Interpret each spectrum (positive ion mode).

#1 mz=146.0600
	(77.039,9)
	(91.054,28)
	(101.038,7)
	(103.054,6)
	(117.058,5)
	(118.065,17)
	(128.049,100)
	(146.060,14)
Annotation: The ion is C9H8NO+. Likely class: Isoquinolines and derivatives. Confidence 1.00.
Annotated peaks: 77.039 = C6H5+; 91.054 = C7H7+; 101.038 = C8H5+; 103.054 = C8H7+; 118.065 = C8H8N+; 128.049 = C9H6N+; 146.060 = precursor

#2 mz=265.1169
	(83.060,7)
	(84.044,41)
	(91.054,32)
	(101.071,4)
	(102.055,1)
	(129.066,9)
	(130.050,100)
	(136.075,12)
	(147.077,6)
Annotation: Phenylacetylglutamine, C13H16N2O4, [M+H]+, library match (level 2). SMILES NC(=O)CCC(NC(=O)Cc1ccccc1)C(=O)O. (Organic acids and derivatives / Carboxylic acids and derivatives).
Annotated peaks: 83.060 = C4H7N2+; 84.044 = C4H6NO+; 91.054 = C7H7+ benzyl/tropylium; 101.071 = C4H9N2O+; 102.055 = C4H8NO2+; 129.066 = C5H9N2O2+; 130.050 = C5H8NO3+ from *C(CCC(N)=O)C(=O)O; 136.075 = C8H10NO+ from *NC(=O)Cc1ccccc1; 147.077 = C5H11N2O3+ from *NC(CCC(N)=O)C(=O)O

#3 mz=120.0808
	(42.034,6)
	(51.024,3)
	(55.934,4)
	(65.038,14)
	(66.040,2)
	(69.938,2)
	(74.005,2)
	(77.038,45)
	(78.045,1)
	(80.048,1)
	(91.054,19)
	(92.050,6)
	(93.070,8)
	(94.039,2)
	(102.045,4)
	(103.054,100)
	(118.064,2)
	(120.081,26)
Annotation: The ion is C8H10N+. Confidence 1.00.
Annotated peaks: 42.034 = C2H4N+; 65.038 = C5H5+; 77.038 = C6H5+; 91.054 = C7H7+; 92.050 = C6H6N+; 93.070 = C7H9+; 103.054 = C8H7+; 120.081 = precursor

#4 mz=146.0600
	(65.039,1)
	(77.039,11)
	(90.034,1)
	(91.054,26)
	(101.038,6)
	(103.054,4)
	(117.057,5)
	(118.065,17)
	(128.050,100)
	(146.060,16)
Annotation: The ion is C9H8NO+. Likely class: Isoquinolines and derivatives. Confidence 1.00.
Annotated peaks: 77.039 = C6H5+; 91.054 = C7H7+; 101.038 = C8H5+; 103.054 = C8H7+; 118.065 = C8H8N+; 128.050 = C9H6N+; 146.060 = precursor

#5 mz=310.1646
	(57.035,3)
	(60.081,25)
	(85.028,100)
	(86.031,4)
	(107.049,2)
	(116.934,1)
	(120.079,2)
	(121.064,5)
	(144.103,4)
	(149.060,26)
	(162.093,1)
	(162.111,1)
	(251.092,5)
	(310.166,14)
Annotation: The ion is C16H24NO5+. Likely class: Fatty Acyls. Confidence 0.94.
Annotated peaks: 60.081 = C3H10N+; 85.028 = C4H5O2+; 121.064 = C8H9O+; 149.060 = C9H9O2+; 251.092 = C13H15O5+; 310.166 = precursor

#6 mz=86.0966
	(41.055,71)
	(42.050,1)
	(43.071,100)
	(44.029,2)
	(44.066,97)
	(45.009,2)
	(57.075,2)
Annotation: Unassigned.

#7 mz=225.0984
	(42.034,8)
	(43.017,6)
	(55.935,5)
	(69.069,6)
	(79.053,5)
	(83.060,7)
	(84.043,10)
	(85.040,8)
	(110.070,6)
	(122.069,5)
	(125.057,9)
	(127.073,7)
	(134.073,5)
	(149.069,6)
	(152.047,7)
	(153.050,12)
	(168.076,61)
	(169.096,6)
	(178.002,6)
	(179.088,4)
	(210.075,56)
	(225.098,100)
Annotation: Likely formula C9H12N4O3 ([M+H]+, ion C9H13N4O3+). Likely class: Imidazopyrimidines. Confidence 0.91.
Structure candidates for C9H12N4O3 [M+H]+, most likely first: 0.47 Theacrine, Cn1c(=O)c2c(n(C)c1=O)n(C)c(=O)n2C; 0.53 not listed
Annotated peaks: 42.034 = C2H4N+; 43.017 = C2H3O+; 69.069 = C5H9+; 83.060 = C4H7N2+; 85.040 = C3H5N2O+; 110.070 = C5H8N3+; 125.057 = C5H7N3O+•; 168.076 = C7H10N3O2+; 169.096 = C8H13N2O2+; 210.075 = C8H10N4O3+•; 225.098 = precursor

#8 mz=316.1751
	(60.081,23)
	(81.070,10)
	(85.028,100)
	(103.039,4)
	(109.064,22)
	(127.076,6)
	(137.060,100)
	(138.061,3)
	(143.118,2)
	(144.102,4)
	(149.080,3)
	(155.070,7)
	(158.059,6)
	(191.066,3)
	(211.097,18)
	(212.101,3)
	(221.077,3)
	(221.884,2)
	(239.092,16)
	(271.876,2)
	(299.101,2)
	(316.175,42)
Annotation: Level 3: CAR 8:2;O2 | C15H25NO6 | [M+H]+.
Annotated peaks: 60.081 = C3H10N+; 81.070 = C6H9+; 85.028 = C4H5O2+; 109.064 = C7H9O+; 127.076 = C7H11O2+; 137.060 = C8H9O2+; 155.070 = C8H11O3+; 158.059 = C10H8NO+; 316.175 = precursor

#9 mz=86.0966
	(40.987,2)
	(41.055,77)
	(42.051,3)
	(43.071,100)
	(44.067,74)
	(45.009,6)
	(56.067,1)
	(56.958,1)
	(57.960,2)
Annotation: No annotation.

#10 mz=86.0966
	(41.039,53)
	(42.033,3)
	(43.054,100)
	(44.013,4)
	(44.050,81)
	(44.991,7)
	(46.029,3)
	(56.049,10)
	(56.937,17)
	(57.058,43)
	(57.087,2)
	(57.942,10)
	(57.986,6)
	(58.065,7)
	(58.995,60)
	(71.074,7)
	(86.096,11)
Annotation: Likely formula C5H11N ([M+H]+, ion C5H12N+). Confidence 0.94.
Annotated peaks: 41.039 = C3H5+; 43.054 = C3H7+; 44.050 = C2H6N+; 56.049 = C3H6N+; 58.065 = C3H8N+; 86.096 = precursor

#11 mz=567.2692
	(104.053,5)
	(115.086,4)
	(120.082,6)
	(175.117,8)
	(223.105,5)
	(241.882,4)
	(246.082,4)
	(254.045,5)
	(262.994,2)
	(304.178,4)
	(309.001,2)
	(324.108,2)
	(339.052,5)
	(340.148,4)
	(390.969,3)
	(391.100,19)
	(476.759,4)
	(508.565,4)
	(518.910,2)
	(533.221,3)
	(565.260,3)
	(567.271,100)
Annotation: Unknown.

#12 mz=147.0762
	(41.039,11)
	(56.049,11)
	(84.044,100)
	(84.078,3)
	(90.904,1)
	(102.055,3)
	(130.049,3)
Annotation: Glutamine, NC(=O)CCC(N)C(=O)O; C5H10N2O3, [M+H]+. No standard was run. Likely class: Carboxylic acids and derivatives. Confidence 0.94.
Structure candidates for C5H10N2O3 [M+H]+, most likely first: 0.94 Glutamine, NC(=O)CCC(N)C(=O)O; 0.06 not listed
Annotated peaks: 41.039 = C3H5+; 56.049 = C3H6N+; 84.044 = C4H6NO+

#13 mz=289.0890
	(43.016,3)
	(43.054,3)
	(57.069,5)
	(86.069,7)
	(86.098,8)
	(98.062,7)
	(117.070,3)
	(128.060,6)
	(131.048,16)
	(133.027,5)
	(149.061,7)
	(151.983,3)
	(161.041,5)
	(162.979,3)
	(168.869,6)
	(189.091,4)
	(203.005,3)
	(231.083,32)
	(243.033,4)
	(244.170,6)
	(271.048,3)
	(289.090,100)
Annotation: Unassigned.

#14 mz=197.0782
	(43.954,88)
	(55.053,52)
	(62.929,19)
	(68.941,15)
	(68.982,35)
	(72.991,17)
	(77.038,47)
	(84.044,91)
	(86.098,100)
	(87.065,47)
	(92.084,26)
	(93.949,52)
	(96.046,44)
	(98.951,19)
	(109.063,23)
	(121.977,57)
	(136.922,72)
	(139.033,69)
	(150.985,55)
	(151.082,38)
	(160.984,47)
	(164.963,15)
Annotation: Unknown.

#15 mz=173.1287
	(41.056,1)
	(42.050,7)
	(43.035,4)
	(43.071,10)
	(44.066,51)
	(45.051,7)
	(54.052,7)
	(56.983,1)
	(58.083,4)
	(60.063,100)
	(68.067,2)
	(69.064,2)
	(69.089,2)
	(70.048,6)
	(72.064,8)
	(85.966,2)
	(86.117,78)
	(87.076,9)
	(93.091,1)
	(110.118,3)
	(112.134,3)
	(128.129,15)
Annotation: Unassigned.

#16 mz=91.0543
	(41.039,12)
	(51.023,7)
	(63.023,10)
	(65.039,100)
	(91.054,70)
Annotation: The ion is C7H7+. Confidence 0.99.
Annotated peaks: 41.039 = C3H5+; 51.023 = C4H3+; 63.023 = C5H3+; 65.039 = C5H5+; 91.054 = precursor

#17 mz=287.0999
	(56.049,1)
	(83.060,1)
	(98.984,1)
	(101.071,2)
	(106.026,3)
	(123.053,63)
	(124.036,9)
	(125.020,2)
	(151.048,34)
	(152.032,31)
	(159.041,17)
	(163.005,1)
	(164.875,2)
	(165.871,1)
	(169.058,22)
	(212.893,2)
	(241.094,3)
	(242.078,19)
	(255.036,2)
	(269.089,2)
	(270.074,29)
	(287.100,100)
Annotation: Phenylacetylglutamine, NC(=O)CCC(NC(=O)Cc1ccccc1)C(=O)O; C13H16N2O4, [M+Na]+. No standard was run. Likely class: Carboxylic acids and derivatives. Confidence 0.93.
Structure candidates for C13H16N2O4 [M+Na]+, most likely first: 0.93 Phenylacetylglutamine, NC(=O)CCC(NC(=O)Cc1ccccc1)C(=O)O; 0.07 not listed
Annotated peaks: 106.026 = C4H5NNaO+; 123.053 = C4H8N2NaO+; 124.036 = C4H7NNaO2+; 151.048 = C5H8N2NaO2+; 152.032 = C5H7NNaO3+; 159.041 = C8H8NaO2+; 169.058 = C5H10N2NaO3+; 241.094 = C12H14N2NaO2+; 242.078 = C12H13NNaO3+; 287.100 = precursor

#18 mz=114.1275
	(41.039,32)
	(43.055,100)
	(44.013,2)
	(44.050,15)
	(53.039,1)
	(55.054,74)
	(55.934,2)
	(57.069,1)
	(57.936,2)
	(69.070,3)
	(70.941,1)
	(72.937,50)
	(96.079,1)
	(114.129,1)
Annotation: Likely formula C7H15N ([M+H]+, ion C7H16N+). Confidence 0.97.
Annotated peaks: 41.039 = C3H5+; 43.055 = C3H7+; 44.050 = C2H6N+; 55.054 = C4H7+; 114.129 = precursor

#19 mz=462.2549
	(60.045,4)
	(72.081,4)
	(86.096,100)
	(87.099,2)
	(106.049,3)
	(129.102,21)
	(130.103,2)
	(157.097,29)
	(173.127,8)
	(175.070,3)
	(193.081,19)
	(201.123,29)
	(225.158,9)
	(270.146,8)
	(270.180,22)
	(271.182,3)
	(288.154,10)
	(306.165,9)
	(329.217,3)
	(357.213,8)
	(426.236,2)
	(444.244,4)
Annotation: Likely formula C19H35N5O8 ([M+H]+, ion C19H36N5O8+). Confidence 0.99.
Annotated peaks: 60.045 = C2H6NO+; 86.096 = C5H12N+; 129.102 = C6H13N2O+; 157.097 = C7H13N2O2+; 173.127 = C8H17N2O2+; 201.123 = C9H17N2O3+; 306.165 = C12H24N3O6+; 357.213 = C16H29N4O5+; 444.244 = C19H34N5O7+

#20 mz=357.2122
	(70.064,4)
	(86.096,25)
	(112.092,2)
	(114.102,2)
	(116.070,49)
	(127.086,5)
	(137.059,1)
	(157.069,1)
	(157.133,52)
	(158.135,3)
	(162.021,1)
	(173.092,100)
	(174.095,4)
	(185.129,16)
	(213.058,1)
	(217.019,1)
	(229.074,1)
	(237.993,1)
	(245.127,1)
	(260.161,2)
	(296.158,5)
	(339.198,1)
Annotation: Likely formula C16H28N4O5 ([M+H]+, ion C16H29N4O5+). Likely class: Polypeptides. Confidence 0.99.
Structure candidates for C16H28N4O5 [M+H]+, most likely first: 0.10 CC(C)CC(NC(=O)C(C)N)C(=O)NCC(=O)N1CCCC1C(=O)O (in silico); 0.90 not listed
Annotated peaks: 86.096 = C5H12N+; 116.070 = C5H10NO2+; 127.086 = C6H11N2O+; 157.133 = C8H17N2O+; 173.092 = C7H13N2O3+

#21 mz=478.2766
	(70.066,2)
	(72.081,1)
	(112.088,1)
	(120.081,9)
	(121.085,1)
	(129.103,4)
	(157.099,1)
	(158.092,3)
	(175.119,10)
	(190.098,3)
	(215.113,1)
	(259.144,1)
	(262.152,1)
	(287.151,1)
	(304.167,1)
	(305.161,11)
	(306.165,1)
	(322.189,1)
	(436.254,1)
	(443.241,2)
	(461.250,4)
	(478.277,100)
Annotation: Likely formula C22H35N7O5 ([M+H]+, ion C22H36N7O5+). Likely class: Polypeptides. Confidence 0.98.
Structure candidates for C22H35N7O5 [M+H]+, most likely first: 0.18 CC(C)C(NC(=O)CN)C(=O)NC(Cc1ccccc1)C(=O)NC(CCCN=C(N)N)C(=O)O; 0.82 not listed
Annotated peaks: 70.066 = C4H8N+; 72.081 = C4H10N+; 120.081 = C8H10N+; 129.103 = C6H13N2O+; 158.092 = C6H12N3O2+; 175.119 = C6H15N4O2+; 190.098 = C10H12N3O+; 215.113 = C8H15N4O3+; 259.144 = C15H19N2O2+; 287.151 = C15H19N4O2+; 305.161 = C15H21N4O3+; 322.189 = C17H26N2O4+•; 436.254 = C21H34N5O5+; 443.241 = C22H31N6O4+; 461.250 = C22H33N6O5+; 478.277 = precursor

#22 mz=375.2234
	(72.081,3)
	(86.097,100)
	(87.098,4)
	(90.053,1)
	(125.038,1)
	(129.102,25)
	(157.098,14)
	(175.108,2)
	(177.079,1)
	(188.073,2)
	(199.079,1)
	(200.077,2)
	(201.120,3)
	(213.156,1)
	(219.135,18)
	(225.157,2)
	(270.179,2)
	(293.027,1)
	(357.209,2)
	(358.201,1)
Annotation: Likely formula C16H30N4O6 ([M+H]+, ion C16H31N4O6+). Likely class: Polypeptides. Confidence 0.99.
Structure candidates for C16H30N4O6 [M+H]+, most likely first: 0.06 CC(C)CC(NC(=O)C(NC(=O)CN)C(C)C)C(=O)NC(CO)C(=O)O (in silico); 0.04 CCC(C)C(NC(=O)C(NC(=O)CN)C(C)C)C(=O)NC(CO)C(=O)O (in silico); 0.90 not listed
Annotated peaks: 86.097 = C5H12N+; 129.102 = C6H13N2O+; 157.098 = C7H13N2O2+

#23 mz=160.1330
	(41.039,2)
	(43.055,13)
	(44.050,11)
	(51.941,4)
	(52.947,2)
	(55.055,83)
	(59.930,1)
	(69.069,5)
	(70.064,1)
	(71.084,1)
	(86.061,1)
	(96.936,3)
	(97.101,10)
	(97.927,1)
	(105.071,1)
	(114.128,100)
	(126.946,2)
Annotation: The ion is C8H18NO2+. Likely class: Carboxylic acids and derivatives. Confidence 1.00.
Annotated peaks: 43.055 = C3H7+; 44.050 = C2H6N+; 55.055 = C4H7+; 69.069 = C5H9+; 97.101 = C7H13+; 114.128 = C7H16N+

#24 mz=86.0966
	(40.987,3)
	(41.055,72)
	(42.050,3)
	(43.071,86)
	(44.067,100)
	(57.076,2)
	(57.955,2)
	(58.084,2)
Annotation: Not annotated.

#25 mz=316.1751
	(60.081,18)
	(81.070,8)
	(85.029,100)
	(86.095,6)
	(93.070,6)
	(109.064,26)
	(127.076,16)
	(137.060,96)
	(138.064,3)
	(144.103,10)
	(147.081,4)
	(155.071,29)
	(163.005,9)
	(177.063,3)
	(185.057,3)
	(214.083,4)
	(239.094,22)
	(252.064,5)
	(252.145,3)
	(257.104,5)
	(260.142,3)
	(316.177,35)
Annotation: Level 3: CAR 8:2;O2 | C15H25NO6 | [M+H]+.
Annotated peaks: 60.081 = C3H10N+; 81.070 = C6H9+; 85.029 = C4H5O2+; 93.070 = C7H9+; 109.064 = C7H9O+; 127.076 = C7H11O2+; 137.060 = C8H9O2+; 316.177 = precursor

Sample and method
Organism: Homo sapiens
Acquired on: 6545 Q-TOF LC/MS
Study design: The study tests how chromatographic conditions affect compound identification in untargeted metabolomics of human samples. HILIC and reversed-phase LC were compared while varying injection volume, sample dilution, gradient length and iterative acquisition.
Sample: dose: 20 uL injection
Title: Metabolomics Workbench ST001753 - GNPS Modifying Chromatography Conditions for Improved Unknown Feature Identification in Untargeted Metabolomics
Keywords: GNPS
Repository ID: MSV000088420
